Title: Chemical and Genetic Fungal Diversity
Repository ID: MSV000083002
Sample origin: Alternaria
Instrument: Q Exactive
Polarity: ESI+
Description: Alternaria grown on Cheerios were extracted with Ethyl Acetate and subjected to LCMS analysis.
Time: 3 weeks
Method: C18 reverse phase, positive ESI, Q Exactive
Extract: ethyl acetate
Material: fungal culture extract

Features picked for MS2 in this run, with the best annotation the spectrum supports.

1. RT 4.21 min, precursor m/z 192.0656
[105.070 1]
[108.044 2]
[131.086 2]
[133.101 2]
[145.101 1]
[150.055 3] [C8H8NO2+ loss of C2H2O]
[150.091 1]
[174.055 76] [C10H8NO2+ loss of H2O]
[175.059 5]
[192.065 100] [C10H10NO3+ precursor]
Result: Composition C10H10NO3+; not identified further. Confidence 1.00.

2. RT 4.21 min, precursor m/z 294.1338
[95.086 6] [C7H11+ loss of C8H9NO5]
[127.039 100] [C6H7O3+ loss of C9H13NO2]
[153.055 5] [C8H9O3+ loss of C7H11NO2]
[156.102 24] [C8H14NO2+ loss of C7H6O3]
[168.102 25] [C9H14NO2+ loss of C6H6O3]
[257.081 17]
[258.085 5]
[275.082 17]
[276.123 6] [C15H18NO4+ loss of H2O]
[294.134 50] [C15H20NO5+ precursor]
Result: C15H20NO5+; most likely C15H19NO5 as [M+H]+. No structure assigned. Confidence 0.91.

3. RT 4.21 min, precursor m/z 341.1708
[107.086 14] [C8H11+]
[147.117 11] [C11H15+ loss of C5H10N2O6]
[161.060 12] [C10H9O2+ loss of C6H16N2O4]
[165.128 13] [C11H17O+ loss of C5H8N2O5]
[168.102 34] [C9H14NO2+ loss of C7H11NO4]
[267.170 47] [C14H23N2O3+ loss of C2H2O3]
[295.166 42] [C15H23N2O4+ loss of CH2O2]
[313.176 56] [C15H25N2O5+ loss of CO]
[323.162 18]
[341.172 100] [C16H25N2O6+ precursor]
Result: Composition C16H25N2O6+; not identified further. Confidence 0.99.

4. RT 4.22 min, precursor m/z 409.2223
[93.070 35] [C7H9+]
[95.086 38] [C7H11+]
[107.086 31] [C8H11+]
[121.065 61] [C8H9O+]
[123.044 41] [C7H7O2+]
[123.080 32] [C8H11O+]
[139.039 26] [C7H7O3+]
[153.055 100] [C8H9O3+]
[201.128 39] [C14H17O+]
[219.138 89] [C14H19O2+ loss of C8H14O5]
Result: C22H33O7+; most likely C22H32O7 as [M+H]+. No structure assigned. Confidence 0.96.

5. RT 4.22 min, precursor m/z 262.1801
[124.039 8]
[138.055 3]
[147.117 4] [C11H15+ loss of C5H9NO2]
[151.075 3] [C9H11O2+ loss of C7H13N]
[166.086 3] [C9H12NO2+ loss of C7H12]
[203.107 9] [C13H15O2+ loss of C3H9N]
[216.018 4]
[244.069 5]
[245.154 8] [C16H21O2+ loss of NH3]
[262.180 100] [C16H24NO2+ precursor]
Result: Composition C16H24NO2+; not identified further. Confidence 0.96.

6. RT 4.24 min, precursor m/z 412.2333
[145.101 60] [C11H13+]
[159.117 58] [C12H15+]
[173.133 63] [C13H17+]
[187.148 67] [C14H19+]
[215.143 80] [C15H19O+ loss of C6H15NO6]
[233.154 73] [C15H21O2+ loss of C6H13NO5]
[259.131 71]
[261.148 66] [C16H21O3+ loss of C5H13NO4]
[341.175 88] [C21H25O4+ loss of H9NO3]
[359.185 100] [C21H27O5+ loss of 2 H2O + NH3]
Result: Composition C21H34NO7+; not identified further. Confidence 0.96.

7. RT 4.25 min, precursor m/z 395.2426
[109.101 51] [C8H13+]
[121.101 46]
[139.039 74] [C7H7O3+]
[145.101 44] [C11H13+]
[153.055 58] [C8H9O3+]
[187.148 51] [C14H19+]
[327.196 60] [C21H27O3+ loss of CH8O3]
[359.222 98] [C22H31O4+ loss of 2 H2O]
[377.233 100] [C22H33O5+ loss of H2O]
[395.243 62] [C22H35O6+ precursor]
Result: Composition C22H35O6+; not identified further. Class: Prenol lipids. Confidence 0.99.

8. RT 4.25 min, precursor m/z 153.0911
[55.018 11] [C3H3O+ loss of C6H10O]
[93.070 17] [C7H9+ loss of C2H4O2]
[97.028 14] [C5H5O2+ loss of C4H8]
[107.086 18] [C8H11+ loss of CH2O2]
[111.044 7] [C6H7O2+ loss of C3H6]
[111.080 41] [C7H11O+ loss of C2H2O]
[115.039 15]
[125.096 26] [C8H13O+ loss of CO]
[135.080 41] [C9H11O+ loss of H2O]
[153.091 100] [C9H13O2+ precursor]
Result: Composition C9H13O2+; not identified further. Confidence 1.00.

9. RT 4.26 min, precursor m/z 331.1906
[109.065 80] [C7H9O+]
[123.044 34] [C7H7O2+]
[133.101 45] [C10H13+ loss of C10H14O4]
[173.133 100] [C13H17+ loss of C7H10O4]
[187.148 34] [C14H19+ loss of C6H8O4]
[272.092 43]
[273.076 38]
[291.064 35]
[313.181 43] [C20H25O3+ loss of H2O]
[331.191 82] [C20H27O4+ precursor]
Result: Composition C20H27O4+; not identified further. Confidence 0.99.

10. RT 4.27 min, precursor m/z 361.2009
[95.049 32] [C6H7O+]
[123.044 59] [C7H7O2+]
[141.055 64] [C7H9O3+]
[145.101 67] [C11H13+]
[161.060 32] [C10H9O2+]
[169.050 45] [C8H9O4+ loss of C13H20O]
[177.091 38] [C11H13O2+ loss of C10H16O3]
[179.070 100] [C10H11O3+ loss of C11H18O2]
[343.190 31] [C21H27O4+ loss of H2O]
[361.201 46] [C21H29O5+ precursor]
Result: Composition C21H29O5+; not identified further. Confidence 1.00.

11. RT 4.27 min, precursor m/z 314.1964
[155.070 30] [C8H11O3+ loss of C8H17NO2]
[173.096 48]
[173.132 21] [C13H17+ loss of C3H11NO5]
[215.143 41] [C15H19O+ loss of CH9NO4]
[233.154 81] [C15H21O2+ loss of CH7NO3]
[243.138 62] [C16H19O2+ loss of H9NO3]
[251.164 87] [C15H23O3+ loss of CH5NO2]
[261.149 100] [C16H21O3+ loss of 2 H2O + NH3]
[279.159 33] [C16H23O4+ loss of H2O + NH3]
[297.169 33] [C16H25O5+ loss of NH3]
Result: Composition C16H28NO5+; not identified further. Confidence 1.00.

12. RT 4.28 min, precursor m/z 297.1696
[97.101 33] [C7H13+]
[155.070 58] [C8H11O3+ loss of C8H14O2]
[173.096 73]
[173.132 36] [C13H17+ loss of C3H8O5]
[187.148 29] [C14H19+ loss of C2H6O5]
[215.143 50] [C15H19O+ loss of CH6O4]
[233.154 100] [C15H21O2+ loss of CH2O2 + H2O]
[243.138 65] [C16H19O2+ loss of 3 H2O]
[251.164 100] [C15H23O3+ loss of CH2O2]
[261.149 60] [C16H21O3+ loss of 2 H2O]
Result: Composition C16H25O5+; not identified further. Confidence 0.99. Co-elutes with 11, which gives this ion as a fragment: possibly formed in the source.

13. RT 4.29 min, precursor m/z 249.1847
[93.070 13] [C7H9+ loss of C9H16O2]
[95.086 23] [C7H11+ loss of C9H14O2]
[105.070 17] [C8H9+ loss of C8H16O2]
[109.101 38] [C8H13+ loss of C8H12O2]
[119.086 22] [C9H11+ loss of C7H14O2]
[133.101 20] [C10H13+ loss of C6H12O2]
[189.164 100] [C14H21+ loss of C2H4O2]
[231.138 25]
[231.174 18] [C16H23O+ loss of H2O]
[249.185 74] [C16H25O2+ precursor]
Result: Composition C16H25O2+; not identified further. Confidence 1.00.

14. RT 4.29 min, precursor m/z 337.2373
[161.096 22] [C11H13O+ loss of C9H20O3]
[185.133 42] [C14H17+ loss of C6H16O4]
[187.148 25] [C14H19+ loss of C6H14O4]
[199.148 37]
[229.159 59]
[258.198 35] [C18H26O+•]
[259.205 24] [C18H27O+ loss of C2H6O3]
[301.216 61] [C20H29O2+ loss of 2 H2O]
[319.227 25] [C20H31O3+ loss of H2O]
[337.238 100] [C20H33O4+ precursor]
Result: C20H33O4+; most likely C20H32O4 as [M+H]+. No structure assigned. Confidence 0.95.

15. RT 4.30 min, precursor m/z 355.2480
[149.096 42] [C10H13O+]
[185.133 81] [C14H17+ loss of C6H18O5]
[187.148 53] [C14H19+ loss of C6H16O5]
[199.148 53]
[229.159 99]
[258.198 64] [C18H26O+•]
[259.205 37] [C18H27O+ loss of C2H8O4]
[301.216 100] [C20H29O2+ loss of 3 H2O]
[319.227 45] [C20H31O3+ loss of 2 H2O]
[337.238 87] [C20H33O4+ loss of H2O]
Result: C20H35O5+; most likely C20H34O5 as [M+H]+. No structure assigned. Confidence 0.95.

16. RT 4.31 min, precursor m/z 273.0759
[199.075 6] [C13H11O2+ loss of C2H2O3]
[203.070 2]
[217.086 2] [C13H13O3+ loss of C2O2]
[227.070 16] [C14H11O3+ loss of CH2O2]
[231.065 3] [C13H11O4+ loss of C2H2O]
[245.081 12] [C14H13O4+ loss of CO]
[255.065 49] [C15H11O4+ loss of H2O]
[256.069 4]
[258.052 2]
[273.076 100] [C15H13O5+ precursor]
Result: Composition C15H13O5+; not identified further. Confidence 1.00.

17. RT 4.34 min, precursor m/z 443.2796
[123.080 6] [C8H11O+]
[217.159 7] [C15H21O+]
[311.200 27] [C21H27O2+ loss of C6H12O3]
[339.195 6] [C22H27O3+ loss of C5H12O2]
[389.247 15] [C27H33O2+ loss of 3 H2O]
[407.258 100] [C27H35O3+ loss of 2 H2O]
[408.261 18]
[425.268 48] [C27H37O4+ loss of H2O]
[426.272 8]
[443.279 47] [C27H39O5+ precursor]
Result: Composition C27H39O5+; not identified further. Confidence 1.00.

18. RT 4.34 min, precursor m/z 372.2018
[87.044 22] [C4H7O2+]
[129.055 28] [C6H9O3+]
[147.065 22] [C6H11O4+]
[161.096 29] [C11H13O+]
[177.127 29] [C12H17O+ loss of C6H13NO6]
[179.107 50] [C11H15O2+ loss of C7H15NO5]
[193.047 84]
[233.151 50]
[319.154 82] [C18H23O5+ loss of 2 H2O + NH3]
[337.164 100] [C18H25O6+ loss of H2O + NH3]
Result: C18H30NO7+; most likely C18H26O7 as [M+NH4]+. No structure assigned. Confidence 0.98.

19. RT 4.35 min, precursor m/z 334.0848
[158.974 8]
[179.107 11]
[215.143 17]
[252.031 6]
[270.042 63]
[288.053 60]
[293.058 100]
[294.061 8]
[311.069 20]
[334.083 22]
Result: No confident match or formula.

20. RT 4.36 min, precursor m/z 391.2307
[149.023 8]
[177.088 100] [C7H9N6+]
[178.092 4]
[207.099 79] [C8H11N6O+ loss of C7H20O5]
[208.102 4]
[227.107 3]
[253.141 4]
[283.151 36]
[341.174 7]
[359.147 17]
Result: [M+H]+, C15H30N6O6, COCN(COC)c1nc(N(COC)COC)nc(N(COC)COC)n1, Hexa(methoxymethyl)melamine [level 2]

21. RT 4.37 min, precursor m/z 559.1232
[175.075 71] [C11H11O2+]
[191.070 75] [C11H11O3+]
[195.029 26] [C9H7O5+]
[203.070 73] [C12H11O3+]
[219.065 100] [C12H11O4+]
[247.060 53] [C13H11O5+]
[311.055 15] [C17H11O6+]
[313.071 51] [C17H13O6+]
[347.091 22] [C21H15O5+]
[541.113 17] [C30H21O10+ loss of H2O]
Result: Composition C30H23O11+; not identified further. Confidence 0.95.

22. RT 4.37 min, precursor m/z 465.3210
[85.065 99] [C5H9O+]
[89.060 35]
[113.060 93] [C6H9O2+]
[121.065 54] [C8H9O+]
[269.190 30]
[287.201 100] [C19H27O2+ loss of C8H18O4]
[429.299 56] [C27H41O4+ loss of 2 H2O]
[433.182 58]
[447.310 97] [C27H43O5+ loss of H2O]
[465.320 76] [C27H45O6+ precursor]
Result: Composition C27H45O6+; not identified further. Class: Steroids and steroid derivatives. Confidence 0.98.

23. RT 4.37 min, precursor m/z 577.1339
[175.075 58] [C11H11O2+]
[191.070 62] [C11H11O3+]
[203.070 78] [C12H11O3+]
[219.065 100] [C12H11O4+]
[247.060 74] [C13H11O5+]
[313.071 59] [C17H13O6+]
[347.091 22] [C21H15O5+]
[523.102 19] [C30H19O9+ loss of 3 H2O]
[541.113 38] [C30H21O10+ loss of 2 H2O]
[559.123 25] [C30H23O11+ loss of H2O]
Result: C30H25O12+; most likely C30H24O12 as [M+H]+. No structure assigned. Confidence 0.94.

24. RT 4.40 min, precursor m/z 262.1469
[55.018 16] [C3H3O+]
[81.070 8] [C6H9+ loss of C6H15NO3S]
[86.060 24] [C4H8NO+ loss of C8H16O2S]
[97.101 11] [C7H13+ loss of C5H11NO3S]
[120.048 24] [C4H10NOS+ loss of C8H14O2]
[124.039 13] [C6H6NO2+ loss of C6H18OS]
[125.096 100] [C8H13O+ loss of C4H11NO2S]
[216.018 8]
[244.137 14] [C12H22NO2S+ loss of H2O]
[245.155 7]
Result: C12H24NO3S+; most likely C12H23NO3S as [M+H]+. No structure assigned. Confidence 0.97.

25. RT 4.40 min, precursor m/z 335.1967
[86.096 16] [C5H12N+]
[128.107 18] [C7H14NO+]
[134.096 86] [C9H12N+]
[135.100 4]
[156.102 4] [C8H14NO2+ loss of C10H13NO2]
[180.102 100] [C10H14NO2+ loss of C8H13NO2]
[181.105 6]
[271.045 1]
[294.061 2]
[317.185 2]
Result: C18H27N2O4+; most likely C18H26N2O4 as [M+H]+. No structure assigned. Confidence 1.00.
Candidates for C18H26N2O4 [M+H]+, with the chance of each: Simplicilliumtide H, CCC(C)C(NC(C)=O)C(=O)N(C)C(Cc1ccccc1)C(=O)O (24%); CC(=O)NC(CC(C)C)C(=O)N(C)C(Cc1ccccc1)C(=O)O (in silico) (6%); none of these (70%)

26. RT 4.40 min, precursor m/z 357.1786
[81.070 1]
[95.086 1]
[134.097 2]
[137.060 2]
[156.079 3]
[196.095 100] [C8H15NNaO3+ loss of C10H11NO]
[197.098 5]
[202.084 13] [C10H13NNaO2+ loss of C8H13NO2]
[339.195 1]
[357.177 20] [C18H26N2NaO4+ precursor]
Result: C18H26N2NaO4+; most likely C18H26N2O4 as [M+Na]+. No structure assigned. Confidence 1.00.
Candidates for C18H26N2O4 [M+Na]+, with the chance of each: Simplicilliumtide H, CCC(C)C(NC(C)=O)C(=O)N(C)C(Cc1ccccc1)C(=O)O (28%); CC(=O)NC(CC(C)C)C(=O)N(C)C(Cc1ccccc1)C(=O)O (in silico) (10%); CC(NC(=O)C(C)(C)C)C(=O)N(C)C(Cc1ccccc1)C(=O)O (6%); none of these (56%)

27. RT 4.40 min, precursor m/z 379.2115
[95.049 30] [C6H7O+]
[95.086 21] [C7H11+]
[107.086 24] [C8H11+]
[123.044 84] [C7H7O2+]
[203.143 31] [C14H19O+ loss of C7H12O5]
[297.184 25] [C20H25O2+ loss of CH6O4]
[315.195 22] [C20H27O3+ loss of CH2O2 + H2O]
[325.180 36] [C21H25O3+ loss of 3 H2O]
[343.190 100] [C21H27O4+ loss of 2 H2O]
[361.200 56] [C21H29O5+ loss of H2O]
Result: C21H31O6+; most likely C21H30O6 as [M+H]+. No structure assigned. Confidence 0.95.

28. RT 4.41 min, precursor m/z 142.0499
[55.018 5] [C3H3O+ loss of C3H5NO2]
[72.045 3] [C3H6NO+ loss of C3H2O2]
[81.070 2]
[96.044 4] [C5H6NO+ loss of CH2O2]
[97.028 12] [C5H5O2+ loss of CH3NO]
[100.039 16] [C4H6NO2+ loss of C2H2O]
[115.039 14] [C5H7O3+ loss of HCN]
[124.039 6] [C6H6NO2+ loss of H2O]
[125.023 13] [C6H5O3+ loss of NH3]
[142.050 100] [C6H8NO3+ precursor]
Result: C6H8NO3+; most likely C6H7NO3 as [M+H]+. No structure assigned. Confidence 0.85.
Candidates for C6H7NO3 [M+H]+, with the chance of each: azepane-2,4,5-trione, O=C1CC(=O)C(=O)CCN1 (6%); 4-acetyl-3-hydroxy-1,2-dihydropyrrol-5-one, CC(=O)C1=C(O)CNC1=O (4%); 4-hydroxy-6-oxo-2,3-dihydro-1H-pyridine-5-carbaldehyde, O=CC1=C(O)CCNC1=O (3%); 3-acetyl-4-hydroxy-1,2-dihydropyrrol-5-one, CC(=O)C1=C(O)C(=O)NC1 (3%); none of these (84%)

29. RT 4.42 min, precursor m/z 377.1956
[95.049 36] [C6H7O+]
[95.086 65] [C7H11+]
[109.101 44] [C8H13+]
[123.044 100] [C7H7O2+]
[145.101 52] [C11H13+]
[201.128 52] [C14H17O+ loss of C7H12O5]
[219.138 39] [C14H19O2+ loss of C7H10O4]
[323.164 39] [C21H23O3+ loss of 3 H2O]
[341.175 80] [C21H25O4+ loss of 2 H2O]
[359.184 87] [C21H27O5+ loss of H2O]
Result: Composition C21H29O6+; not identified further. Confidence 0.99.

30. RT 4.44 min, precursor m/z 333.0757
[263.070 2] [C17H11O3+ loss of C3H2O2]
[273.054 2]
[287.070 2] [C19H11O3+ loss of CH2O2]
[289.049 19]
[290.053 2]
[291.065 2] [C18H11O4+ loss of C2H2O]
[304.073 3] [C19H12O4+•]
[305.081 11] [C19H13O4+ loss of CO]
[315.065 3] [C20H11O4+ loss of H2O]
[333.075 100] [C20H13O5+ precursor]
Result: Composition C20H13O5+; not identified further. Confidence 0.99.
Candidates for C20H12O5 [M+H]+, with the chance of each: O=C1CCC(O)=c2c1c(O)cc1c3ccc(O)c4c3-c(ccc4=O)c21 (22%); 1,4,9-trihydroxy-1,2-dihydroperylene-3,10-dione, O=c1ccc2c3c(c4ccc(O)c5c(=O)ccc2c45)C(O)CC(O)=c13 (20%); Halenaquinone, CC12CCC(=O)c3coc(c31)C(=O)c1cc3c(cc12)C(=O)C=CC3=O (7%); none of these (51%)

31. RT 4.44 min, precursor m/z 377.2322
[95.086 57] [C7H11+]
[107.086 67] [C8H11+]
[109.101 96] [C8H13+]
[123.044 100] [C7H7O2+]
[145.101 83] [C11H13+]
[187.148 69] [C14H19+ loss of C8H14O5]
[201.127 66] [C14H17O+ loss of C8H16O4]
[341.174 58]
[359.185 68]
[377.230 100] [C22H33O5+ precursor]
Result: Composition C22H33O5+; not identified further. Confidence 1.00.

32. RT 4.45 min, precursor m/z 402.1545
[151.039 27] [C8H7O3+]
[156.102 28] [C8H14NO2+]
[168.102 13] [C9H14NO2+]
[193.050 7] [C10H9O4+]
[217.049 5] [C12H9O4+ loss of C9H15NO3]
[235.060 100] [C12H11O5+ loss of C9H13NO2]
[236.063 7]
[247.060 8] [C13H11O5+ loss of C8H13NO2]
[261.146 12]
[402.153 40] [C21H24NO7+ precursor]
Result: C21H24NO7+; most likely C21H23NO7 as [M+H]+. No structure assigned. Confidence 0.88.

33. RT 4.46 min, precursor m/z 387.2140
[151.039 1]
[163.036 2] [C7H8NaO3+]
[245.151 1]
[246.155 1]
[247.167 55] [C14H24NaO2+ loss of C7H8O3]
[248.170 5]
[351.158 1]
[369.167 1]
[387.214 100] [C21H32NaO5+ precursor]
Result: C21H32NaO5+; most likely C21H32O5 as [M+Na]+. No structure assigned. Confidence 0.98.
Candidates for C21H32O5 [M+Na]+, with the chance of each: Talarolutin B, CC1CC(=O)C2=C(O1)OC1(C)CCC3C(C)(C)C(O)CC(O)C3(C)C1C2 (22%); Tricycloalternarene 6a, CC(CCC(O)C(C)(C)O)C1=CCC2(C)OC3=C(CC12)C(=O)CCC3O (11%); Tricycloalternarene E, CC(CO)CCCC(C)C1=CCC2(C)OC3=C(CC12O)C(=O)C(O)CC3 (11%); Tricycloalternarene 6b, CC(CCC(O)C(C)(C)O)C1=CCC2(C)OC3=C(CC12)C(=O)C(O)CC3 (8%); none of these (48%)

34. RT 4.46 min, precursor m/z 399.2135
[151.037 1]
[177.052 7] [C8H10NaO3+]
[193.047 3] [C8H10NaO4+]
[229.157 1]
[245.151 49] [C14H22NaO2+ loss of C8H10O3]
[246.155 5]
[259.131 4] [C14H20NaO3+ loss of C8H12O2]
[357.167 1]
[358.169 1]
[399.217 100] [C22H32NaO5+ precursor]
Result: C22H32NaO5+; most likely C22H32O5 as [M+Na]+. No structure assigned. Confidence 0.96.

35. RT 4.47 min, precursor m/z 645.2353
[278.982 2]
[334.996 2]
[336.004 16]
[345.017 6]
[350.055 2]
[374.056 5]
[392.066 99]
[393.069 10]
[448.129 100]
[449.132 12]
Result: Unassigned.

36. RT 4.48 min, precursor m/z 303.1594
[123.044 55] [C7H7O2+ loss of C11H16O2]
[145.101 34] [C11H13+ loss of C7H10O4]
[161.096 44] [C11H13O+ loss of C7H10O3]
[163.112 100] [C11H15O+ loss of C7H8O3]
[175.112 22] [C12H15O+ loss of C6H8O3]
[239.143 17] [C17H19O+ loss of CH2O2 + H2O]
[257.153 23] [C17H21O2+ loss of CH2O2]
[267.138 32] [C18H19O2+ loss of 2 H2O]
[285.148 45] [C18H21O3+ loss of H2O]
[303.159 94] [C18H23O4+ precursor]
Result: Composition C18H23O4+; not identified further. Confidence 1.00.

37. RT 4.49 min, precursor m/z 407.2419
[109.101 59] [C8H13+]
[119.086 26] [C9H11+]
[123.044 25] [C7H7O2+]
[133.101 22] [C10H13+]
[141.055 21] [C7H9O3+]
[147.117 28] [C11H15+]
[189.164 50] [C14H21+]
[311.200 32] [C21H27O2+ loss of C2H8O4]
[329.211 100] [C21H29O3+ loss of C2H6O3]
[347.222 19] [C21H31O4+ loss of C2H4O2]
Result: C23H35O6+; most likely C23H34O6 as [M+H]+. No structure assigned. Class: Prenol lipids. Confidence 0.95.

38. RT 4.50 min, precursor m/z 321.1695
[121.101 30]
[123.044 46] [C7H7O2+ loss of C11H18O3]
[145.101 25] [C11H13+ loss of C7H12O5]
[163.112 84] [C11H15O+ loss of C7H10O4]
[181.122 51] [C11H17O2+ loss of C7H8O3]
[257.154 29] [C17H21O2+ loss of CH2O2 + H2O]
[267.138 48] [C18H19O2+ loss of 3 H2O]
[285.148 68] [C18H21O3+ loss of 2 H2O]
[303.159 81] [C18H23O4+ loss of H2O]
[321.169 100] [C18H25O5+ precursor]
Result: Composition C18H25O5+; not identified further. Confidence 1.00.
